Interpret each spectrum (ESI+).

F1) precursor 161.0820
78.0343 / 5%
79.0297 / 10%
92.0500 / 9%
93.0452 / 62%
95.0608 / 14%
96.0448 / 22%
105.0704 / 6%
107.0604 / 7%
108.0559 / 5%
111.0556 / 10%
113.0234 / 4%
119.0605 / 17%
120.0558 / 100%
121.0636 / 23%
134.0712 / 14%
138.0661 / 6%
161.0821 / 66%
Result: The ion is C8H9N4+. Estimated probability 1.00. Retention time: 0.1 min.
Annotated peaks: 78.0343 C5H4N+ | 79.0297 C4H3N2+ | 92.0500 C6H6N+ | 93.0452 C5H5N2+ | 95.0608 C5H7N2+ | 107.0604 C6H7N2+ | 108.0559 C5H6N3+ | 119.0605 C7H7N2+ | 120.0558 C6H6N3+ | 121.0636 C6H7N3+• | 134.0712 C7H8N3+ | 161.0821 precursor

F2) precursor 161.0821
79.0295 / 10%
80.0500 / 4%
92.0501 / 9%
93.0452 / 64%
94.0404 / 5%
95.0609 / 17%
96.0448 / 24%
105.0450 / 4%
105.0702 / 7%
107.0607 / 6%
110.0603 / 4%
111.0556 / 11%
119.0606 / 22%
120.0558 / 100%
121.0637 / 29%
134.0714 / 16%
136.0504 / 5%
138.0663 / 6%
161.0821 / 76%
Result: The ion is C8H9N4+. Estimated probability 1.00. Retention time: 0.2 min.
Annotated peaks: 79.0295 C4H3N2+ | 80.0500 C5H6N+ | 92.0501 C6H6N+ | 93.0452 C5H5N2+ | 94.0404 C4H4N3+ | 95.0609 C5H7N2+ | 105.0450 C6H5N2+ | 107.0607 C6H7N2+ | 119.0606 C7H7N2+ | 120.0558 C6H6N3+ | 121.0637 C6H7N3+• | 134.0714 C7H8N3+ | 161.0821 precursor

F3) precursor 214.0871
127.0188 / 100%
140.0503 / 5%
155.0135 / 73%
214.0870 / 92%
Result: The ion is C8H17NNaO2S+. This ion alone may not settle the call. Estimated probability 0.98. Retention time: 0.8 min.
Annotated peaks: 127.0188 C4H8NaOS+ | 140.0503 C5H11NNaS+ | 155.0135 C5H8NaO2S+ | 214.0870 precursor

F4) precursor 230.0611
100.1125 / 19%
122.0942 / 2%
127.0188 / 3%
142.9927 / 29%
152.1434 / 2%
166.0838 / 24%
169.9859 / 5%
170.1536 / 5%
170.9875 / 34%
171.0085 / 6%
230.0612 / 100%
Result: The ion is C8H17KNO2S+. This ion alone may not settle the call. Estimated probability 0.94. Retention time: 0.8 min.
Annotated peaks: 100.1125 C6H14N+ | 142.9927 C4H8KOS+ | 170.9875 C5H8KO2S+ | 230.0612 precursor

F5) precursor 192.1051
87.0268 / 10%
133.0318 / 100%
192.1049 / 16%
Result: The ion is C8H18NO2S+. Estimated probability 1.00. Retention time: 0.8 min.
Annotated peaks: 87.0268 C4H7S+ | 133.0318 C5H9O2S+ | 192.1049 precursor

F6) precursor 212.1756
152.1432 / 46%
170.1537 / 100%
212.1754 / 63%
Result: The ion is C11H22N3O+. Estimated probability 0.98. Retention time: 0.8 min.
Annotated peaks: 152.1432 C10H18N+ | 170.1537 C10H20NO+ | 212.1754 precursor

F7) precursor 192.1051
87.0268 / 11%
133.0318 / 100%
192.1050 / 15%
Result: The ion is C8H18NO2S+. Estimated probability 1.00. Retention time: 0.9 min.
Possible structures for C8H18NO2S [M]+ (probability): [(1S)-1-carboxy-3-methylsulfanylpropyl]-trimethylazanium, CSCCC(C(=O)O)[N+](C)(C)C: 0.30 | none of these: 0.70
Annotated peaks: 87.0268 C4H7S+ | 133.0318 C5H9O2S+ | 192.1050 precursor

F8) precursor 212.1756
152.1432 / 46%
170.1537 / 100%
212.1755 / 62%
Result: Likely formula C11H21N3O ([M+H]+, ion C11H22N3O+). Estimated probability 0.82. Retention time: 1.0 min.
Annotated peaks: 152.1432 C10H18N+ | 170.1537 C10H20NO+ | 212.1755 precursor

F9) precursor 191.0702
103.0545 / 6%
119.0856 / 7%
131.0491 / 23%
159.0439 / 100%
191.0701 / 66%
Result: Level 3: related to the [M+H-H2O]+ ion of Sinapyl alcohol, COc1cc(C=CCO)cc(OC)c1O, with -H2 (-2.0157 Da). That gives C11H11O3+. The formula is firmer than the structure. Retention time: 1.1 min.
Annotated peaks: 103.0545 C8H7+ | 119.0856 C9H11+ | 131.0491 C9H7O+ | 159.0439 C10H7O2+ | 191.0701 precursor

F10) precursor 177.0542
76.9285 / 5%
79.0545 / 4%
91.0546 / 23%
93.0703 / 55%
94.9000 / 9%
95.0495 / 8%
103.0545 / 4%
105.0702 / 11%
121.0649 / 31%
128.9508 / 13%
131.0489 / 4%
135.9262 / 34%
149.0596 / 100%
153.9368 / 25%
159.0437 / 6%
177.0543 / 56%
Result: The ion is C10H9O3+. Class: Benzofurans. Estimated probability 1.00. Retention time: 1.2 min.
Annotated peaks: 79.0545 C6H7+ | 91.0546 C7H7+ | 93.0703 C7H9+ | 95.0495 C6H7O+ | 103.0545 C8H7+ | 105.0702 C8H9+ | 121.0649 C8H9O+ | 131.0489 C9H7O+ | 149.0596 C9H9O2+ | 159.0437 C10H7O2+ | 177.0543 precursor

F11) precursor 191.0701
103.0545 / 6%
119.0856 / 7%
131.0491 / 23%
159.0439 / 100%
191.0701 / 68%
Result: Level 3: related to the [M+H-H2O]+ ion of Sinapyl alcohol, COc1cc(C=CCO)cc(OC)c1O, with -H2 (-2.0157 Da). That gives C11H11O3+. The formula is firmer than the structure. Retention time: 1.2 min.
Annotated peaks: 103.0545 C8H7+ | 119.0856 C9H11+ | 131.0491 C9H7O+ | 159.0439 C10H7O2+ | 191.0701 precursor

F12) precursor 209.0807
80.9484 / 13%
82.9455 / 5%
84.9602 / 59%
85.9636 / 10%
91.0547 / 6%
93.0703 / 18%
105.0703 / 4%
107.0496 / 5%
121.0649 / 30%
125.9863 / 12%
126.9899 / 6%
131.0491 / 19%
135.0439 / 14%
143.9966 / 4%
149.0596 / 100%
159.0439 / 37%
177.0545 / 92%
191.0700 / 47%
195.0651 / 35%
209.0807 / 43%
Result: The ion is C11H13O4+. Estimated probability 1.00. Retention time: 1.2 min.
Annotated peaks: 91.0547 C7H7+ | 93.0703 C7H9+ | 105.0703 C8H9+ | 107.0496 C7H7O+ | 121.0649 C8H9O+ | 131.0491 C9H7O+ | 135.0439 C8H7O2+ | 149.0596 C9H9O2+ | 159.0439 C10H7O2+ | 177.0545 C10H9O3+ | 191.0700 C11H11O3+ | 195.0651 C10H11O4+ | 209.0807 precursor

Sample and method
Source: Stachytarpheta cayennensis
Acquired on: Q Exactive
Sample: latitude and longitude as deposited: 21.65 N, 158.07 W; method: C18 reverse phase, positive mode, Q Exactive; extract: methanol-water (4:1); material: plant
Project: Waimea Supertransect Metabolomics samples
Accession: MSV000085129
